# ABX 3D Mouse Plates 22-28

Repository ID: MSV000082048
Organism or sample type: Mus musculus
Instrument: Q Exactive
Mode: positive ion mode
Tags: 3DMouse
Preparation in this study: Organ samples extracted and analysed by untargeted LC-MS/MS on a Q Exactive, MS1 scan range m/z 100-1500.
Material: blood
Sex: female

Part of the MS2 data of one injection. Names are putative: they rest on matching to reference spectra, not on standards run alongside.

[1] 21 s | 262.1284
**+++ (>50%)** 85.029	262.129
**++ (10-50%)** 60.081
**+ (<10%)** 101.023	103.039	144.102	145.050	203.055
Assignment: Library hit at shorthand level: CAR 4:1;O2 | C11H19NO6 | [M+H]+.
Assigned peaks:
  60.081 C3H10N+
  85.029 C4H5O2+
  101.023 C4H5O3+
  103.039 C4H7O3+
  144.102 C7H14NO2+
  203.055 C8H11O6+
  262.129 C11H20NO6+ (precursor)

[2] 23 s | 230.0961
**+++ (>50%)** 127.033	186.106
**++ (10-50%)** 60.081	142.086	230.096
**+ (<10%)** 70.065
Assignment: Putatively Ergothioneine (C9H16N3O2S, [M]+): C[N+](C)(C)C(Cc1c[nH]c(=S)[nH]1)C(=O)O.
Assigned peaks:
  60.081 C3H10N+ protonated trimethylamine
  127.033 C5H7N2S+
  186.106 C8H16N3S+
  230.096 C9H16N3O2S+ (precursor)

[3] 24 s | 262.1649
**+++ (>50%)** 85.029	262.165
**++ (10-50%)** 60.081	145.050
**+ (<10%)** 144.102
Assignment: [M+H]+ of CAR 5:0;O, C12H23NO5 (rule-based lipid annotation).
Assigned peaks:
  60.081 C3H10N+
  85.029 C4H5O2+
  144.102 C7H14NO2+
  145.050 C6H9O4+
  262.165 C12H24NO5+ (precursor)

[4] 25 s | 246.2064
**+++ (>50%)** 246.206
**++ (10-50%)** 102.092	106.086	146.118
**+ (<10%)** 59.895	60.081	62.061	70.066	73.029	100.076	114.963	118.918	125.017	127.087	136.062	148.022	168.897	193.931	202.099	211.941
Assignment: The ion is C13H28NO3+.
Assigned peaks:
  60.081 C3H10N+
  62.061 C2H8NO+
  70.066 C4H8N+
  73.029 C3H5O2+
  100.076 C5H10NO+
  102.092 C5H12NO+
  106.086 C4H12NO2+
  146.118 C7H16NO2+
  246.206 C13H28NO3+ (precursor)
Candidates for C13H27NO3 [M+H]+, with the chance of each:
  CC1(C)CC(O)CC(C)(C)N1CCOCCO (in silico) (0.17)
  none of these (0.83)

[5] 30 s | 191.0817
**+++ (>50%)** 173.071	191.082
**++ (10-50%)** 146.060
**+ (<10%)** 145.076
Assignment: The ion is C10H11N2O2+.
Assigned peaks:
  145.076 C9H9N2+
  146.060 C9H8NO+
  173.071 C10H9N2O+
  191.082 C10H11N2O2+ (precursor)

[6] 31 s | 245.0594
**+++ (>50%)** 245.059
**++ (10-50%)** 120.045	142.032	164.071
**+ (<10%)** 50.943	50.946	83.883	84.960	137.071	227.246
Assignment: C9H13N2O4S+; most likely C9H12N2O4S as [M+H]+. No structure assigned.
Assigned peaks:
  120.045 C7H6NO+
  137.071 C7H9N2O+
  142.032 C6H8NOS+
  164.071 C9H10NO2+
  245.059 C9H13N2O4S+ (precursor)

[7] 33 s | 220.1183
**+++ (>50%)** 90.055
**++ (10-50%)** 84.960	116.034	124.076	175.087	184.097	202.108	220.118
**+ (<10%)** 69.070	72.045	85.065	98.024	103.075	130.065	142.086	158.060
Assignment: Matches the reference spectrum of pantothenic acid. Formula C9H17NO5, ion [M+H]+, structure CC(C)(CO)C(O)C(=O)NCCC(=O)O.
Assigned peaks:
  69.070 C5H9+
  72.045 C3H6NO+
  85.065 C5H9O+
  90.055 C3H8NO2+
  98.024 C4H4NO2+
  103.075 C5H11O2+ (piece *C(O)C(C)(C)CO)
  116.034 C4H6NO3+ (piece *C(=O)NCCC(=O)O)
  124.076 C7H10NO+
  142.086 C7H12NO2+
  184.097 C9H14NO3+
  202.108 C9H16NO4+
  220.118 C9H18NO5+ (precursor)

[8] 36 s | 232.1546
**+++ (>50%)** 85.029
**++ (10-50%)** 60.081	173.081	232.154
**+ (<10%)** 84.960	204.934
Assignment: [M+H]+ of CAR 4:0, C11H21NO4 (rule-based lipid annotation). Branching and the place of the chain on the backbone are not determined.
Assigned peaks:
  60.081 C3H10N+
  85.029 C4H5O2+
  173.081 C8H13O4+
  232.154 C11H22NO4+ (precursor)
